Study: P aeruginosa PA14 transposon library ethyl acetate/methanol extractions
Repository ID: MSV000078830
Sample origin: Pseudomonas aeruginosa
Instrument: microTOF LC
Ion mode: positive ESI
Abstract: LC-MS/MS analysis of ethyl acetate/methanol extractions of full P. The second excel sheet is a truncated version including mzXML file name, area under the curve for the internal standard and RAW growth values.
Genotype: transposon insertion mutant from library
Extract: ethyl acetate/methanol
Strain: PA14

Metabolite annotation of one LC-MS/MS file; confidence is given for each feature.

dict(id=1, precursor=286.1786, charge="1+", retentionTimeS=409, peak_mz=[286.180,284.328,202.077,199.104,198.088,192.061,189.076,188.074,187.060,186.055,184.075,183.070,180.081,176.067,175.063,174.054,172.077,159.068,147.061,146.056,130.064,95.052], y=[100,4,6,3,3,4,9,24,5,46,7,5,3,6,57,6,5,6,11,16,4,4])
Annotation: C18H24NO2+; most likely C18H23NO2 as [M+H]+. No structure assigned.
Ranked candidates for C18H23NO2 [M+H]+: 1-hydroxy-2-(non-1-en-1-yl)quinolin-4-one, CCCCCCCC=Cc1cc(=O)c2ccccc2n1O: 30%; CCCCCCCC=Cc1[nH]c2ccccc2c(=O)c1O (in silico): 12%; not listed: 58%
Annotated peaks: 130.064 = C9H8N+; 172.077 = C11H10NO+; 174.054 = C10H8NO2+; 184.075 = C12H10NO+; 186.055 = C11H8NO2+; 286.180 = precursor

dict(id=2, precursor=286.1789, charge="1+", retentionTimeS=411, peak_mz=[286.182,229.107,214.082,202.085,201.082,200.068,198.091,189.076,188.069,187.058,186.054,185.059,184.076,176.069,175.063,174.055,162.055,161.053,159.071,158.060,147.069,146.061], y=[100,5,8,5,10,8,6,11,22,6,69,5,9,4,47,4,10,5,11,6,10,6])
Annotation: C18H24NO2+; most likely C18H23NO2 as [M+H]+. No structure assigned.
Ranked candidates for C18H23NO2 [M+H]+: 1-hydroxy-2-(non-1-en-1-yl)quinolin-4-one, CCCCCCCC=Cc1cc(=O)c2ccccc2n1O: 30%; CCCCCCCC=Cc1[nH]c2ccccc2c(=O)c1O (in silico): 8%; not listed: 62%
Annotated peaks: 146.061 = C9H8NO+; 158.060 = C10H8NO+; 162.055 = C9H8NO2+; 174.055 = C10H8NO2+; 184.076 = C12H10NO+; 185.059 = C12H9O2+; 186.054 = C11H8NO2+; 188.069 = C11H10NO2+ loss of C7H14; 198.091 = C13H12NO+ loss of C5H12O; 202.085 = C12H12NO2+ loss of C6H12; 286.182 = precursor

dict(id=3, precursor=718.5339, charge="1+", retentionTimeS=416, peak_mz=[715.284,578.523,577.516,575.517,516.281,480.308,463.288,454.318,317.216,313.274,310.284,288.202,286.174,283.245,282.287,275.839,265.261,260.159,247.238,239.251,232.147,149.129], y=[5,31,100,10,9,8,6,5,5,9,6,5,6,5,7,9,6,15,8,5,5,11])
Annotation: C39H77NO8P+; most likely C39H76NO8P as [M+H]+. No structure assigned.
Annotated peaks: 313.274 = C19H37O3+; 480.308 = C23H47NO7P+; 575.517 = C34H72O4P+; 577.516 = C37H69O4+; 578.523 = C33H73NO4P+

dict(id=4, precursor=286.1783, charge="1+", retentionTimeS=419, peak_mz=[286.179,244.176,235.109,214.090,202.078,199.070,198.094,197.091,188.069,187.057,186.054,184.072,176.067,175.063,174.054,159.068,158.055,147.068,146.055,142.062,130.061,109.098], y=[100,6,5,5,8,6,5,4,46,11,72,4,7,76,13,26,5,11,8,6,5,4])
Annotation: C18H24NO2+; most likely C18H23NO2 as [M+H]+. No structure assigned. Class: Quinolines and derivatives.
Ranked candidates for C18H23NO2 [M+H]+: 1-hydroxy-2-(non-1-en-1-yl)quinolin-4-one, CCCCCCCC=Cc1cc(=O)c2ccccc2n1O: 30%; CCCCCCCC=Cc1[nH]c2ccccc2c(=O)c1O (in silico): 8%; not listed: 62%
Annotated peaks: 174.054 = C10H8NO2+; 186.054 = C11H8NO2+; 188.069 = C11H10NO2+ loss of C7H14; 286.179 = precursor

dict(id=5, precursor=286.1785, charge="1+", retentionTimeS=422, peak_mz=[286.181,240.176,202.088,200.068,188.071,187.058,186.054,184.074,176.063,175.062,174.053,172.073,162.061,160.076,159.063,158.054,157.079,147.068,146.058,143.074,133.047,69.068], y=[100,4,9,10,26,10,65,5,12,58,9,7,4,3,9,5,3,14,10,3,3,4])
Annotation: C18H24NO2+; most likely C18H23NO2 as [M+H]+. No structure assigned.
Ranked candidates for C18H23NO2 [M+H]+: 1-hydroxy-2-(non-1-en-1-yl)quinolin-4-one, CCCCCCCC=Cc1cc(=O)c2ccccc2n1O: 30%; CCCCCCCC=Cc1[nH]c2ccccc2c(=O)c1O (in silico): 7%; not listed: 63%
Annotated peaks: 146.058 = C9H8NO+; 160.076 = C10H10NO+; 174.053 = C10H8NO2+; 184.074 = C12H10NO+; 186.054 = C11H8NO2+; 188.071 = C11H10NO2+ loss of C7H14; 200.068 = C12H10NO2+ loss of C6H14; 202.088 = C12H12NO2+ loss of C6H12; 240.176 = C17H22N+ loss of CH2O2; 286.181 = precursor

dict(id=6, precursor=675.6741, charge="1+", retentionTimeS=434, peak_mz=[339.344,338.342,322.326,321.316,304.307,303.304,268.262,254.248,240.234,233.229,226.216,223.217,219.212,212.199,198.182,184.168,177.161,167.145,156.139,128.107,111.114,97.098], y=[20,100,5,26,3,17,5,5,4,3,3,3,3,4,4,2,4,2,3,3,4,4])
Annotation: The ion is C44H87N2O2+.
Annotated peaks: 177.161 = C8H21N2O2+; 240.234 = C15H30NO+; 254.248 = C16H32NO+; 268.262 = C17H34NO+; 321.316 = C22H41O+; 338.342 = C22H44NO+

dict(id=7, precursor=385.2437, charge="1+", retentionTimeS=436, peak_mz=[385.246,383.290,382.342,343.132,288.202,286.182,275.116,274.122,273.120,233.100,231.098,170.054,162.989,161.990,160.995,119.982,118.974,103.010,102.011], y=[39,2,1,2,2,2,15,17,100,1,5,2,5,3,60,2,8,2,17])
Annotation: C19H37N4S2+; most likely C19H36N4S2 as [M+H]+. No structure assigned.
Ranked candidates for C19H36N4S2 [M+H]+: 4,6-bis(octylsulfanyl)-1,3,5-triazin-2-amine, CCCCCCCCSc1nc(N)nc(SCCCCCCCC)n1: 37%; 6-(dioctylamino)-1H-1,3,5-triazine-2,4-dithione, CCCCCCCCN(CCCCCCCC)c1nc(=S)[nH]c(=S)[nH]1: 11%; 6-[bis(2-ethylhexyl)amino]-1H-1,3,5-triazine-2,4-dithione, CCCCC(CC)CN(CC(CC)CCCC)c1nc(=S)[nH]c(=S)[nH]1: 8%; CCCCC(CC)CSc1nc(N)nc(SCC(CC)CCCC)n1 (in silico): 6%; not listed: 38%
Annotated peaks: 118.974 = C2H3N2S2+; 231.098 = C10H19N2S2+; 273.120 = C11H21N4S2+; 385.246 = precursor

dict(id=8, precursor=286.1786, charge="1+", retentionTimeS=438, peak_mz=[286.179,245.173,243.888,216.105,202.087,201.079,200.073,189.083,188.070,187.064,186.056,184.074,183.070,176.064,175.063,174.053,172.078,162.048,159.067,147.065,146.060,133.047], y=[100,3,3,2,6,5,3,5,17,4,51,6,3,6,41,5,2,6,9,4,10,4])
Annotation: C18H24NO2+; most likely C18H23NO2 as [M+H]+. No structure assigned. Class: Quinolines and derivatives.
Ranked candidates for C18H23NO2 [M+H]+: 1-hydroxy-2-(non-1-en-1-yl)quinolin-4-one, CCCCCCCC=Cc1cc(=O)c2ccccc2n1O: 30%; CCCCCCCC=Cc1[nH]c2ccccc2c(=O)c1O (in silico): 12%; not listed: 58%
Annotated peaks: 146.060 = C9H8NO+; 174.053 = C10H8NO2+; 184.074 = C12H10NO+; 186.056 = C11H8NO2+; 188.070 = C11H10NO2+ loss of C7H14; 200.073 = C12H10NO2+ loss of C6H14; 202.087 = C12H12NO2+ loss of C6H12; 286.179 = precursor

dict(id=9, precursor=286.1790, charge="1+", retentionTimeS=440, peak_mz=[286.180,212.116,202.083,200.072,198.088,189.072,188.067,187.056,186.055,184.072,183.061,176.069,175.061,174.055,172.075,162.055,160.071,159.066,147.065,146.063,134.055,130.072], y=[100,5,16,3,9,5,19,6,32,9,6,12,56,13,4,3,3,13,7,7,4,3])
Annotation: C18H24NO2+; most likely C18H23NO2 as [M+H]+. No structure assigned.
Ranked candidates for C18H23NO2 [M+H]+: 1-hydroxy-2-(non-1-en-1-yl)quinolin-4-one, CCCCCCCC=Cc1cc(=O)c2ccccc2n1O: 30%; CCCCCCCC=Cc1[nH]c2ccccc2c(=O)c1O (in silico): 12%; not listed: 58%
Annotated peaks: 162.055 = C9H8NO2+; 172.075 = C11H10NO+; 174.055 = C10H8NO2+; 176.069 = C10H10NO2+; 186.055 = C11H8NO2+; 200.072 = C12H10NO2+ loss of C6H14; 286.180 = precursor

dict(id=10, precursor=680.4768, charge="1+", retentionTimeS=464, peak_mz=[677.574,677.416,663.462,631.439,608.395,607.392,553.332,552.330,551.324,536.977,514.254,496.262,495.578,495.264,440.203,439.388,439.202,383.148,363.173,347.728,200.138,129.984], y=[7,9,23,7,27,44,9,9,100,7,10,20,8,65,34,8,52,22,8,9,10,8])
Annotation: The ion is C42H67NO4P+. Class: Organic phosphoric acids and derivatives.
Annotated peaks: 439.202 = C26H32O4P+; 440.203 = C25H31NO4P+; 495.264 = C30H40O4P+; 496.262 = C29H39NO4P+; 551.324 = C34H48O4P+; 607.392 = C38H56O4P+ loss of C4H11N

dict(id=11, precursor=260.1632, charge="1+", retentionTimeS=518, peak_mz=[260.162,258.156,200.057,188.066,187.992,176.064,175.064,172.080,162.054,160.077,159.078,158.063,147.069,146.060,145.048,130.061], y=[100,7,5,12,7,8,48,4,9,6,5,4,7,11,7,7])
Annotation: C16H22NO2+; most likely C16H21NO2 as [M+H]+. No structure assigned.
Ranked candidates for C16H21NO2 [M+H]+: 2-heptyl-3-hydroxy-4(1H)-Quinolone, CCCCCCCc1nc2ccccc2c(O)c1O: 36%; not listed: 64%
Annotated peaks: 146.060 = C9H8NO+; 160.077 = C10H10NO+; 162.054 = C9H8NO2+ loss of C7H14
